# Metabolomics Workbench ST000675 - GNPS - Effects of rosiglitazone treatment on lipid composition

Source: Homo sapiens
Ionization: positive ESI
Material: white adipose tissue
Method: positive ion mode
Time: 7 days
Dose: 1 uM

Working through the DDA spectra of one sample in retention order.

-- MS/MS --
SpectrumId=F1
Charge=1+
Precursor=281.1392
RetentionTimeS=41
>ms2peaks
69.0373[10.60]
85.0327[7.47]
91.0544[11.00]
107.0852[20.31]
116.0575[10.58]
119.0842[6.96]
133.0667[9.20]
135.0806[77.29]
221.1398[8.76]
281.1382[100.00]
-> The ion is C15H21O5+. (p = 0.99).
Peak assignments: 281.1382 C15H21O5+ precursor; 135.0806 C9H11O+; 107.0852 C8H11+; 91.0544 C7H7+

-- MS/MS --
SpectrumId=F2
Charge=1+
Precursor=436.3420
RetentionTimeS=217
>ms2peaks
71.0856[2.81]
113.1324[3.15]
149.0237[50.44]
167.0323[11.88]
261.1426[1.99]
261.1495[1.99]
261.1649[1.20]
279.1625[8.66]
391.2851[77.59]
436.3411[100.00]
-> C26H46NO4+; most likely C26H42O4 as [M+NH4]+. No structure assigned. Class: Benzene and substituted derivatives. (p = 0.94).
Peak assignments: 436.3411 C26H46NO4+ precursor; 391.2851 C24H39O4+ (C2H7N lost); 149.0237 C8H5O3+; 113.1324 C8H17+

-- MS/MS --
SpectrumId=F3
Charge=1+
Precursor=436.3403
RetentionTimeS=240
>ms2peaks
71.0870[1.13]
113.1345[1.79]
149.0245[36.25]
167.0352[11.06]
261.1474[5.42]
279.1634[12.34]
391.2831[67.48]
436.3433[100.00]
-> C26H46NO4+; most likely C26H42O4 as [M+NH4]+. No structure assigned. Class: Benzene and substituted derivatives. (p = 0.94).
Peak assignments: 436.3433 C26H46NO4+ precursor; 391.2831 C24H39O4+ (C2H7N lost); 167.0352 C8H7O4+; 149.0245 C8H5O3+

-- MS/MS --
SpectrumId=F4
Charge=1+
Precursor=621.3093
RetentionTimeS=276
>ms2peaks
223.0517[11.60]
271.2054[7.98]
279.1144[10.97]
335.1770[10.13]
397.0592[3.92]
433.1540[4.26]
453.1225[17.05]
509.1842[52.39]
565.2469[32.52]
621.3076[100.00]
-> C33H51O7P2+; most likely C33H50O7P2 as [M+H]+. No structure assigned. Class: Benzene and substituted derivatives. (p = 0.95).
Peak assignments: 621.3076 C33H51O7P2+ precursor; 565.2469 C29H43O7P2+ (C4H8 lost); 509.1842 C25H35O7P2+; 453.1225 C21H27O7P2+; 433.1540 C19H31O7P2+; 397.0592 C17H19O7P2+; 271.2054 C19H27O+
Candidates for C33H50O7P2 [M+H]+, with the chance of each: CC(C)(C)c1ccc(OP2OCC3(CO2)COP(=O)(Oc2ccc(C(C)(C)C)cc2C(C)(C)C)OC3)c(C(C)(C)C)c1: 0.30; CC(C)(C)c1ccc(OP2(=O)OCC3(CO2)COP(=O)(c2ccc(C(C)(C)C)cc2C(C)(C)C)OC3)c(C(C)(C)C)c1 (in silico): 0.04; other: 0.66

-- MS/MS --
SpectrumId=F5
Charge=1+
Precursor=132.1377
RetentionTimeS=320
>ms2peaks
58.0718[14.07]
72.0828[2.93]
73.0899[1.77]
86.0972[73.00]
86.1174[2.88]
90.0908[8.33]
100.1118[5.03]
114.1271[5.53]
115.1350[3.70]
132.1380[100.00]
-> C7H18NO+; most likely C7H17NO as [M+H]+. No structure assigned. (p = 0.90).
Peak assignments: 132.1380 C7H18NO+ precursor; 114.1271 C7H16N+ (H2O lost); 100.1118 C6H14N+ (CH4O lost); 90.0908 C4H12NO+ (C3H6 lost); 86.0972 C5H12N+ (C2H6O lost)

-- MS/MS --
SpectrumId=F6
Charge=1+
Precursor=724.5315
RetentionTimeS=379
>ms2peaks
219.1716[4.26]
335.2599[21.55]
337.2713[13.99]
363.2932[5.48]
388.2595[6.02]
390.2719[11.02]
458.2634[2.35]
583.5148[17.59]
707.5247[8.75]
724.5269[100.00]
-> C41H75NO7P+; most likely C41H74NO7P as [M+H]+. No structure assigned. (p = 0.97).
Peak assignments: 724.5269 C41H75NO7P+ precursor; 583.5148 C39H67O3+; 388.2595 C20H39NO4P+; 335.2599 C21H35O3+

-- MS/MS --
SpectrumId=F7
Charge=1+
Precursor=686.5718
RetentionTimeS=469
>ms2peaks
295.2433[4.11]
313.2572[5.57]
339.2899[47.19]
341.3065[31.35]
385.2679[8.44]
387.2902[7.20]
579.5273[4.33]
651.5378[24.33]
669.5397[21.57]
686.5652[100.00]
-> Precursor ion composition C43H76NO5+; no structure assigned.
Peak assignments: 651.5378 C43H71O4+ (H2O + NH3 lost); 387.2902 C25H39O3+; 341.3065 C21H41O3+; 339.2899 C21H39O3+; 295.2433 C22H31+

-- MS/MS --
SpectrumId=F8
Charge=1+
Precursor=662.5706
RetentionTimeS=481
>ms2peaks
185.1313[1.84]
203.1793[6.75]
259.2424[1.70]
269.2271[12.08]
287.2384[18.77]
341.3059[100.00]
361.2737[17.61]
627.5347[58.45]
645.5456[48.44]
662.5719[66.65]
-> Lipid: DG 18:0_20:4 (C41H72O5, [M+NH4]+). Chain lengths come from the fragments; sn-positions and double-bond positions are open.
Peak assignments: 662.5719 C41H76NO5+ precursor; 645.5456 C41H73O5+ (NH3 lost); 627.5347 C41H71O4+ (H2O + NH3 lost); 361.2737 C23H37O3+; 341.3059 C21H41O3+; 287.2384 C20H31O+; 269.2271 C20H29+; 203.1793 C15H23+

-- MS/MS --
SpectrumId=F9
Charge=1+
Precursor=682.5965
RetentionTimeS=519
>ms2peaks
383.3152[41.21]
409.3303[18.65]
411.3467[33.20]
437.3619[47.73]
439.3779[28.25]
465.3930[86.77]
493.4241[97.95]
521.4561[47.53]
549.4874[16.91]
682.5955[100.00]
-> Lipid: TG 38:1 (C41H76O6, [M+NH4]+).
Peak assignments: 682.5955 C41H80NO6+ precursor; 549.4874 C35H65O4+; 521.4561 C33H61O4+; 493.4241 C31H57O4+; 465.3930 C29H53O4+; 439.3779 C27H51O4+; 437.3619 C27H49O4+; 411.3467 C25H47O4+; 409.3303 C25H45O4+; 383.3152 C23H43O4+

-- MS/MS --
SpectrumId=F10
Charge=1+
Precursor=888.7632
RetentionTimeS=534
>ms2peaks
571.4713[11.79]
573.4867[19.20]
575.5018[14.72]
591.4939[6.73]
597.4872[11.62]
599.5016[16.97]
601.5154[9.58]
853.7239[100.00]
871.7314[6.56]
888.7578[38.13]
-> C55H102NO7+; most likely C55H98O7 as [M+NH4]+. No structure assigned. (p = 0.99).
Peak assignments: 888.7578 C55H102NO7+ precursor; 853.7239 C55H97O6+ (H2O + NH3 lost); 599.5016 C39H67O4+; 575.5018 C37H67O4+; 573.4867 C37H65O4+; 571.4713 C37H63O4+

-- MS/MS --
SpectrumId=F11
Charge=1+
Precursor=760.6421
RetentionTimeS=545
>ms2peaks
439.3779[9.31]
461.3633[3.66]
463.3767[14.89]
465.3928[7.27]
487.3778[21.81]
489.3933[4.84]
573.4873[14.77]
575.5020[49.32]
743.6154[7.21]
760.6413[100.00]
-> [M+NH4]+ of TG 44:4, C47H82O6 (rule-based lipid annotation).
Peak assignments: 760.6413 C47H86NO6+ precursor; 743.6154 C47H83O6+ (NH3 lost); 575.5020 C37H67O4+; 573.4873 C37H65O4+; 489.3933 C31H53O4+; 487.3778 C31H51O4+; 465.3928 C29H53O4+; 463.3767 C29H51O4+; 461.3633 C29H49O4+; 439.3779 C27H51O4+

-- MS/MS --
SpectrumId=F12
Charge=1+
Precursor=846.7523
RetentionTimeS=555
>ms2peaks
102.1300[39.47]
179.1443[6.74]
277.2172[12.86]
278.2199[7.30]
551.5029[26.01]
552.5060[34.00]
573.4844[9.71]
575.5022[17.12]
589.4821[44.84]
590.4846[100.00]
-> The ion is C53H100NO6+. Class: Glycerolipids. (p = 0.97).
Peak assignments: 590.4846 C36H64NO5+; 589.4821 C37H65O5+; 575.5022 C37H67O4+; 551.5029 C35H67O4+; 277.2172 C18H29O2+; 179.1443 C12H19O+

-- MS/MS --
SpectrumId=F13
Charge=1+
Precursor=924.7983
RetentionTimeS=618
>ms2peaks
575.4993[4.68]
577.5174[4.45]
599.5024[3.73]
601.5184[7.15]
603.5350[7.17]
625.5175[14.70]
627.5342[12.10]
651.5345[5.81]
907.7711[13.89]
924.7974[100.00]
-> Level 3: TG 56:6 | C59H102O6 | [M+NH4]+. Only the total of carbons and double bonds is known.
Peak assignments: 924.7974 C59H106NO6+ precursor; 907.7711 C59H103O6+ (NH3 lost); 651.5345 C43H71O4+; 627.5342 C41H71O4+; 625.5175 C41H69O4+; 603.5350 C39H71O4+; 601.5184 C39H69O4+; 599.5024 C39H67O4+; 577.5174 C37H69O4+

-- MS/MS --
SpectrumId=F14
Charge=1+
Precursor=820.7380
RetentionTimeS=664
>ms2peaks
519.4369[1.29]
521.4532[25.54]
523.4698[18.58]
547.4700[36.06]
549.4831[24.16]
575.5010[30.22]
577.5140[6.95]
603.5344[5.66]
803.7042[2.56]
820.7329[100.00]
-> Level 3: TG 48:2 | C51H94O6 | [M+NH4]+.
Peak assignments: 820.7329 C51H98NO6+ precursor; 603.5344 C39H71O4+; 575.5010 C37H67O4+; 547.4700 C35H63O4+; 523.4698 C33H63O4+

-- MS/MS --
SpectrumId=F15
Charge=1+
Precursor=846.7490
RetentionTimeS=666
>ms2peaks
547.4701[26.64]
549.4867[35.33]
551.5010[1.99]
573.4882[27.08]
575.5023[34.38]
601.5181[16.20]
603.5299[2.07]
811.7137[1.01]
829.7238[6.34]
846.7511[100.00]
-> Level 3: TG 50:3 | C53H96O6 | [M+NH4]+.
Peak assignments: 846.7511 C53H100NO6+ precursor; 829.7238 C53H97O6+ (NH3 lost); 601.5181 C39H69O4+; 575.5023 C37H67O4+; 573.4882 C37H65O4+; 551.5010 C35H67O4+; 549.4867 C35H65O4+; 547.4701 C35H63O4+

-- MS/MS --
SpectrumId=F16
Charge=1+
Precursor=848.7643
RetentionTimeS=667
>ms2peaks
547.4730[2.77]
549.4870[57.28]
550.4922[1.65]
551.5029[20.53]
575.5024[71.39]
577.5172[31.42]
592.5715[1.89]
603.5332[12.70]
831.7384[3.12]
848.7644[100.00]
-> Level 3: TG 50:2 | C53H98O6 | [M+NH4]+. Only the total of carbons and double bonds is known.
Peak assignments: 848.7644 C53H102NO6+ precursor; 603.5332 C39H71O4+; 577.5172 C37H69O4+; 575.5024 C37H67O4+; 551.5029 C35H67O4+; 549.4870 C35H65O4+

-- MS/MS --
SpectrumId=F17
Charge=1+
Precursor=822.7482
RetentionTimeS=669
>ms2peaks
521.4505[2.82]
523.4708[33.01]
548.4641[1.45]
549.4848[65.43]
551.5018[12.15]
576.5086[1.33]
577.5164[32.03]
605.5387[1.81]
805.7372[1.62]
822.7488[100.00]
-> [M+NH4]+ of TG 48:1, C51H96O6 (rule-based lipid annotation).
Peak assignments: 822.7488 C51H100NO6+ precursor; 577.5164 C37H69O4+; 551.5018 C35H67O4+; 549.4848 C35H65O4+; 523.4708 C33H63O4+

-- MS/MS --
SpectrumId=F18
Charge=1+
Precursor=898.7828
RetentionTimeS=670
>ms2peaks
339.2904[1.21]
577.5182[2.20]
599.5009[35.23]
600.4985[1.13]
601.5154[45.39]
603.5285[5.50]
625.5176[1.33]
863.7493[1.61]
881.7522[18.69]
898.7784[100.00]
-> The ion is best explained as C57H104NO6+.
Peak assignments: 898.7784 C57H104NO6+ precursor; 599.5009 C39H67O4+; 577.5182 C37H69O4+

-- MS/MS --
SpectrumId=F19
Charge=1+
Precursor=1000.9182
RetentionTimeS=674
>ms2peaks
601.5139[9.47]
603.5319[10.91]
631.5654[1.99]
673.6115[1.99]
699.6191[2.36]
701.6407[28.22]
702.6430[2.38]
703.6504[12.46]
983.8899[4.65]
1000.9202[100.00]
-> The ion is C64H122NO6+. Class: Glycerolipids. (p = 0.91).
Peak assignments: 1000.9202 C64H122NO6+ precursor; 701.6407 C46H85O4+; 673.6115 C44H81O4+; 631.5654 C41H75O4+; 603.5319 C39H71O4+

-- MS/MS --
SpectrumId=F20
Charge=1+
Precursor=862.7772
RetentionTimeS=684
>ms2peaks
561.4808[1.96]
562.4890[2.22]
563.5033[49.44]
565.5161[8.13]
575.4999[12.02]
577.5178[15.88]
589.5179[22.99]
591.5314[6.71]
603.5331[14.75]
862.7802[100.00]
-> Lipid: TG 51:2 (C54H100O6, [M+NH4]+). Only the total of carbons and double bonds is known.
Peak assignments: 862.7802 C54H104NO6+ precursor; 603.5331 C39H71O4+; 591.5314 C38H71O4+; 589.5179 C38H69O4+; 577.5178 C37H69O4+; 565.5161 C36H69O4+; 563.5033 C36H67O4+; 562.4890 C35H64NO4+

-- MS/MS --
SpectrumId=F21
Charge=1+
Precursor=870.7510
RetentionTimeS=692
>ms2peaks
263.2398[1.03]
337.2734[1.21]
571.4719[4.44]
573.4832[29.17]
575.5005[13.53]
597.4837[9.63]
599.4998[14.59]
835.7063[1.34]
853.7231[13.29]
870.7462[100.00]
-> Lipid: TG 52:5 (C55H96O6, [M+NH4]+).
Peak assignments: 853.7231 C55H97O6+ (NH3 lost); 575.5005 C37H67O4+; 571.4719 C37H63O4+; 337.2734 C21H37O3+

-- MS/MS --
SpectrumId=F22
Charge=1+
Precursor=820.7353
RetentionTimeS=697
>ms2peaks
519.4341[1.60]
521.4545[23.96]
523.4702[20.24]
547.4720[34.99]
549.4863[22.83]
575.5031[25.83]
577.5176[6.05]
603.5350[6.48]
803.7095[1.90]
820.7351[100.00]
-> [M+NH4]+ of TG 48:2, C51H94O6 (rule-based lipid annotation).
Peak assignments: 820.7351 C51H98NO6+ precursor; 803.7095 C51H95O6+ (NH3 lost); 603.5350 C39H71O4+; 577.5176 C37H69O4+; 575.5031 C37H67O4+; 549.4863 C35H65O4+; 547.4720 C35H63O4+; 523.4702 C33H63O4+; 521.4545 C33H61O4+

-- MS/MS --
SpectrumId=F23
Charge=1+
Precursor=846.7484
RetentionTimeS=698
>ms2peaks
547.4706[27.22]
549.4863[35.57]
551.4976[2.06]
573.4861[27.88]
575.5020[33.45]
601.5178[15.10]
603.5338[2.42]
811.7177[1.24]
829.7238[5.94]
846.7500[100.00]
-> Level 3: TG 50:3 | C53H96O6 | [M+NH4]+.
Peak assignments: 846.7500 C53H100NO6+ precursor; 829.7238 C53H97O6+ (NH3 lost); 603.5338 C39H71O4+; 601.5178 C39H69O4+; 575.5020 C37H67O4+; 573.4861 C37H65O4+; 549.4863 C35H65O4+; 547.4706 C35H63O4+

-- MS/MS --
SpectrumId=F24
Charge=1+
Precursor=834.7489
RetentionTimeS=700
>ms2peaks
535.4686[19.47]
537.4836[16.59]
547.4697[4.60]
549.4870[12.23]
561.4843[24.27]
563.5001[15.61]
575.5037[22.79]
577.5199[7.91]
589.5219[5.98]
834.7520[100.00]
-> Lipid: TG 49:2 (C52H96O6, [M+NH4]+). Only the total of carbons and double bonds is known.
Peak assignments: 834.7520 C52H100NO6+ precursor; 589.5219 C38H69O4+; 577.5199 C37H69O4+; 575.5037 C37H67O4+; 549.4870 C35H65O4+; 547.4697 C35H63O4+

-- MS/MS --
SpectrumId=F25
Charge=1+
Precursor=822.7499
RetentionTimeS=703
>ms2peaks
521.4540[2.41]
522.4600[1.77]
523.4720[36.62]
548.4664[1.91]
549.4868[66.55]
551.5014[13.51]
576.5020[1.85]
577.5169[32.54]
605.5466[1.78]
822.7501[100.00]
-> [M+NH4]+ of TG 48:1, C51H96O6 (rule-based lipid annotation). Sum composition; the individual chains are not resolved.
Peak assignments: 822.7501 C51H100NO6+ precursor; 577.5169 C37H69O4+; 551.5014 C35H67O4+; 549.4868 C35H65O4+; 523.4720 C33H63O4+

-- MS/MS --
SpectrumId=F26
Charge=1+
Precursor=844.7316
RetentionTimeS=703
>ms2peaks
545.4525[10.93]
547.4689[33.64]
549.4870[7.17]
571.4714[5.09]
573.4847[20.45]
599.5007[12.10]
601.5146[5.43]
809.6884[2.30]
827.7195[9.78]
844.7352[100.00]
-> Lipid: TG 50:4 (C53H94O6, [M+NH4]+).
Peak assignments: 844.7352 C53H98NO6+ precursor; 827.7195 C53H95O6+ (NH3 lost); 599.5007 C39H67O4+; 573.4847 C37H65O4+; 571.4714 C37H63O4+; 549.4870 C35H65O4+

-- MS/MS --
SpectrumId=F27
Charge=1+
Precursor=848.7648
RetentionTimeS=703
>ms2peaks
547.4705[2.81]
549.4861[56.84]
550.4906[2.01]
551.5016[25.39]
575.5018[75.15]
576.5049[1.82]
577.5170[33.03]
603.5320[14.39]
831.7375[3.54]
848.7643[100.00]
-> [M+NH4]+ of TG 50:2, C53H98O6 (rule-based lipid annotation). Sum composition; the individual chains are not resolved.
Peak assignments: 848.7643 C53H102NO6+ precursor; 603.5320 C39H71O4+; 577.5170 C37H69O4+; 575.5018 C37H67O4+; 551.5016 C35H67O4+; 549.4861 C35H65O4+

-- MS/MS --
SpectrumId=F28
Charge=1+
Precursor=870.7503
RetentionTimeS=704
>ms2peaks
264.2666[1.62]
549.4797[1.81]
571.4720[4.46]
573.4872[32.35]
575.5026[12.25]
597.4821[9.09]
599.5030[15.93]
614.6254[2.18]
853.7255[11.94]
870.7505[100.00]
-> The ion is C55H100NO6+. Class: Glycerolipids. (p = 1.00).
Peak assignments: 870.7505 C55H100NO6+ precursor; 853.7255 C55H97O6+ (NH3 lost); 614.6254 C42H80NO+; 599.5030 C39H67O4+; 575.5026 C37H67O4+; 573.4872 C37H65O4+; 571.4720 C37H63O4+

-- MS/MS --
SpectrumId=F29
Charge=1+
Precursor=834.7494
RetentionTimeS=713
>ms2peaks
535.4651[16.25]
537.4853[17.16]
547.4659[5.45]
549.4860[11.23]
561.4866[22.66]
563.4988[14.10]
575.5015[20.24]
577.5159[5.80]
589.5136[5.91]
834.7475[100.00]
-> Formula only (level 4): ion C52H100NO6+; adduct uncertain.
Peak assignments: 834.7475 C52H100NO6+ precursor; 577.5159 C37H69O4+; 575.5015 C37H67O4+; 561.4866 C36H65O4+; 549.4860 C35H65O4+; 537.4853 C34H65O4+

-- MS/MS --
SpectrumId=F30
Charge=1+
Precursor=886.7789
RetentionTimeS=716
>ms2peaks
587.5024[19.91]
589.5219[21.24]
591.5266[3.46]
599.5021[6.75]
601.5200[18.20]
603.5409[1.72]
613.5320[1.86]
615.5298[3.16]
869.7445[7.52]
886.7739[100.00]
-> Level 4: C56H104NO6+.
Peak assignments: 603.5409 C39H71O4+; 601.5200 C39H69O4+; 599.5021 C39H67O4+; 589.5219 C38H69O4+; 587.5024 C38H67O4+

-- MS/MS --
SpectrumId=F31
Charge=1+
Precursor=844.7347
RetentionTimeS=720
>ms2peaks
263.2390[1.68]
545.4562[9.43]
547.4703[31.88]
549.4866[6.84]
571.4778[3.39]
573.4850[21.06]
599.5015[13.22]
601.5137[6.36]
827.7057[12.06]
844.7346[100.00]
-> The ion is C53H98NO6+. Class: Glycerolipids. (p = 1.00).
Peak assignments: 844.7346 C53H98NO6+ precursor; 599.5015 C39H67O4+; 573.4850 C37H65O4+; 571.4778 C37H63O4+; 549.4866 C35H65O4+; 547.4703 C35H63O4+; 545.4562 C35H61O4+; 263.2390 C18H31O+

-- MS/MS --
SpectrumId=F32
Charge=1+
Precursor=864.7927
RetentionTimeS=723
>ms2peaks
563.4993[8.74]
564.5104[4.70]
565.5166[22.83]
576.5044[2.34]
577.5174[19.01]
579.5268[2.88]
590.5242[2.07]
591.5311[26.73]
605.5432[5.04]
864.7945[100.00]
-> Lipid: TG 51:1 (C54H102O6, [M+NH4]+).
Peak assignments: 864.7945 C54H106NO6+ precursor; 577.5174 C37H69O4+; 565.5166 C36H69O4+

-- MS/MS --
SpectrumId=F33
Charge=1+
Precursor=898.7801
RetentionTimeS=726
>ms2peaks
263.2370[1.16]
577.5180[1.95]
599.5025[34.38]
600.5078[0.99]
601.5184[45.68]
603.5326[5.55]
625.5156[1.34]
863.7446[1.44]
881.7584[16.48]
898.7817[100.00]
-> Lipid: TG 54:5 (C57H100O6, [M+NH4]+). Only the total of carbons and double bonds is known.
Peak assignments: 898.7817 C57H104NO6+ precursor; 881.7584 C57H101O6+ (NH3 lost); 603.5326 C39H71O4+; 601.5184 C39H69O4+; 599.5025 C39H67O4+; 577.5180 C37H69O4+

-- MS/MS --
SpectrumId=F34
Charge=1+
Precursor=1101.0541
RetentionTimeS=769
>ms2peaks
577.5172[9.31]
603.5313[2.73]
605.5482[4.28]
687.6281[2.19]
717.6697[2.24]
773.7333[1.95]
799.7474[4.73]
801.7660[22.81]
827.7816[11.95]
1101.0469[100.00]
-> The ion is C71H138NO6+. Class: Glycerolipids. (p = 0.92).
Peak assignments: 1101.0469 C71H138NO6+ precursor; 827.7816 C55H103O4+; 801.7660 C53H101O4+; 687.6281 C45H83O4+

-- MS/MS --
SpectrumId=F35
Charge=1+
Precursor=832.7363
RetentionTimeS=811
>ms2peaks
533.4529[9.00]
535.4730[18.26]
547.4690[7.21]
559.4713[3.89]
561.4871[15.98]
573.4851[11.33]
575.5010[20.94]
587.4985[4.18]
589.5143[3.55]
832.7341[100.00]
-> triacylglycerol; TG 49:3; C52H94O6; [M+NH4]+.
Peak assignments: 832.7341 C52H98NO6+ precursor; 575.5010 C37H67O4+; 573.4851 C37H65O4+; 561.4871 C36H65O4+; 559.4713 C36H63O4+; 547.4690 C35H63O4+; 535.4730 C34H63O4+

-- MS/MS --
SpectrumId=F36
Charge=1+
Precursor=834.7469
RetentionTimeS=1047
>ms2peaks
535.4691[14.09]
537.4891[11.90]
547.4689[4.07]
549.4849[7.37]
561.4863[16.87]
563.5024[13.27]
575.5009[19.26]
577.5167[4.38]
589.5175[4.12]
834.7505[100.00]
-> triacylglycerol; TG 49:2; C52H96O6; [M+NH4]+.
Peak assignments: 834.7505 C52H100NO6+ precursor; 589.5175 C38H69O4+; 577.5167 C37H69O4+; 575.5009 C37H67O4+; 563.5024 C36H67O4+; 561.4863 C36H65O4+; 549.4849 C35H65O4+; 537.4891 C34H65O4+; 535.4691 C34H63O4+
